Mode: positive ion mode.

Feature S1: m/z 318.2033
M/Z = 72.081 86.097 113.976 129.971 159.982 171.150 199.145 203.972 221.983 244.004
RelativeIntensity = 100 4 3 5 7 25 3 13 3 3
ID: C14H28N3O5+; most likely C14H27N3O5 as [M+H]+. No structure assigned. Class: Polypeptides. Confidence 0.95. It comes off at 1.6 min.
Possible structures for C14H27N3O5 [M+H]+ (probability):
  0.20 Val-Val-Thr, CC(C)C(N)C(=O)NC(C(=O)NC(C(=O)O)C(C)O)C(C)C
  0.80 other
Peak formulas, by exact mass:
  171.150: C9H19N2O+
  86.097: C5H12N+
  72.081: C4H10N+

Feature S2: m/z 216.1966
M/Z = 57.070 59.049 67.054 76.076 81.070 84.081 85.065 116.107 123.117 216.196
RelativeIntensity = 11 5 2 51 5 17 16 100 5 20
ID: Level 3: related to the [M+H]+ ion of 4-Hydroxy-1-(2-hydroxyethyl)-2,2,6,6-tetramethylpiperidine, CC1(C)CC(O)CC(C)(C)N1CCO, with +CH2 (+14.0157 Da). Likely C12H25NO2, observed as [M+H]+. Reads as one more CH2 (methylated form or homolog). The formula is firmer than the structure. It comes off at 1.6 min.
Peak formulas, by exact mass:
  216.196: C12H26NO2+ precursor
  123.117: C9H15+ loss of C3H11NO2
  116.107: C6H14NO+
  85.065: C5H9O+
  84.081: C5H10N+
  81.070: C6H9+
  76.076: C3H10NO+
  67.054: C5H7+
  59.049: C3H7O+
  57.070: C4H9+

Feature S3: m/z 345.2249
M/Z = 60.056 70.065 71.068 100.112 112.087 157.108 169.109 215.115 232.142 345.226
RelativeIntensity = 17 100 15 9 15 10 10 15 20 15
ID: C14H29N6O4+; most likely C14H28N6O4 as [M+H]+. No structure assigned. Confidence 0.97. It comes off at 1.7 min.
Peak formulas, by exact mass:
  345.226: C14H29N6O4+ precursor
  215.115: C8H15N4O3+
  169.109: C7H13N4O+
  157.108: C6H13N4O+
  112.087: C5H10N3+
  100.112: C6H14N+
  70.065: C4H8N+

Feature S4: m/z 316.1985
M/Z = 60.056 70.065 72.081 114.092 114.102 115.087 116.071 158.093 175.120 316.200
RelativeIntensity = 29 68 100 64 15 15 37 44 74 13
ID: C13H26N5O4+; most likely C13H25N5O4 as [M+H]+. No structure assigned. Class: Carboxylic acids and derivatives. Confidence 0.98. It comes off at 1.7 min.
Peak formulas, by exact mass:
  316.200: C13H26N5O4+ precursor
  175.120: C6H15N4O2+
  158.093: C6H12N3O2+
  116.071: C5H10NO2+
  115.087: C5H11N2O+
  114.102: C5H12N3+
  114.092: C6H12NO+
  72.081: C4H10N+
  70.065: C4H8N+

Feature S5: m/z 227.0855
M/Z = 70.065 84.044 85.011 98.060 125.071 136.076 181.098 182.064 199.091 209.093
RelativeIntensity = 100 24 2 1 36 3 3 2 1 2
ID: Best ion formula, uncertain: C10H15N2O2S+. Confidence 0.64. It comes off at 1.7 min.
Peak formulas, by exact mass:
  125.071: C6H9N2O+
  84.044: C4H6NO+
  70.065: C4H8N+

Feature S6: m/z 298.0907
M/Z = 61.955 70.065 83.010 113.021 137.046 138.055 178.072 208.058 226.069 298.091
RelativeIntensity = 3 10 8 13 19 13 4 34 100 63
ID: C11H17NNaO7+; most likely C11H17NO7 as [M+Na]+. No structure assigned. Confidence 0.98. It comes off at 1.7 min.
Possible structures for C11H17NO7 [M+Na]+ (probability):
  0.48 CC(O)=NC1C2OCC(O2)C(O)C1OC(C)C(=O)O
  0.05 CC(=O)NC1C2COC(O2)C(O)C1OC(C)C(=O)O
  0.47 other
Peak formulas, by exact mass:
  298.091: C11H17NNaO7+ precursor
  226.069: C8H13NNaO5+ loss of C3H4O2
  208.058: C8H11NNaO4+ loss of C3H6O3
  178.072: C6H12NO5+
  138.055: C7H8NO2+
  113.021: C3H6NaO3+
  83.010: C2H4NaO2+
  70.065: C4H8N+

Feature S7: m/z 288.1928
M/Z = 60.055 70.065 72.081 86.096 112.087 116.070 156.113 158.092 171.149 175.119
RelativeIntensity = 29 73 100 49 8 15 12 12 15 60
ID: C13H26N3O4+; most likely C13H25N3O4 as [M+H]+. No structure assigned. Confidence 0.95. It comes off at 1.7 min.
Peak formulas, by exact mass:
  171.149: C9H19N2O+
  158.092: C6H12N3O2+
  156.113: C7H14N3O+
  116.070: C5H10NO2+
  112.087: C5H10N3+
  86.096: C5H12N+
  72.081: C4H10N+
  70.065: C4H8N+

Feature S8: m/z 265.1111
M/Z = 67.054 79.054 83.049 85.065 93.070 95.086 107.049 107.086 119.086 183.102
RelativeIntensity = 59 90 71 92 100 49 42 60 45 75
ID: C11H21O5S+; most likely C11H20O5S as [M+H]+. No structure assigned. Confidence 0.82. It comes off at 1.7 min.
Peak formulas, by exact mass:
  183.102: C10H15O3+ loss of CH6O2S
  119.086: C9H11+
  107.086: C8H11+
  107.049: C7H7O+
  95.086: C7H11+
  93.070: C7H9+
  85.065: C5H9O+
  83.049: C5H7O+
  79.054: C6H7+
  67.054: C5H7+

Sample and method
Organism: Streptomyces coelicolor
Acquired on: Orbitrap ID-X
Study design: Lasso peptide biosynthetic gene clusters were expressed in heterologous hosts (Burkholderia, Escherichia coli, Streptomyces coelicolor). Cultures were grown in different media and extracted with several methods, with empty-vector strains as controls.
Method: Orbitrap ID-X LC-MS/MS
Extract: butanol
Project: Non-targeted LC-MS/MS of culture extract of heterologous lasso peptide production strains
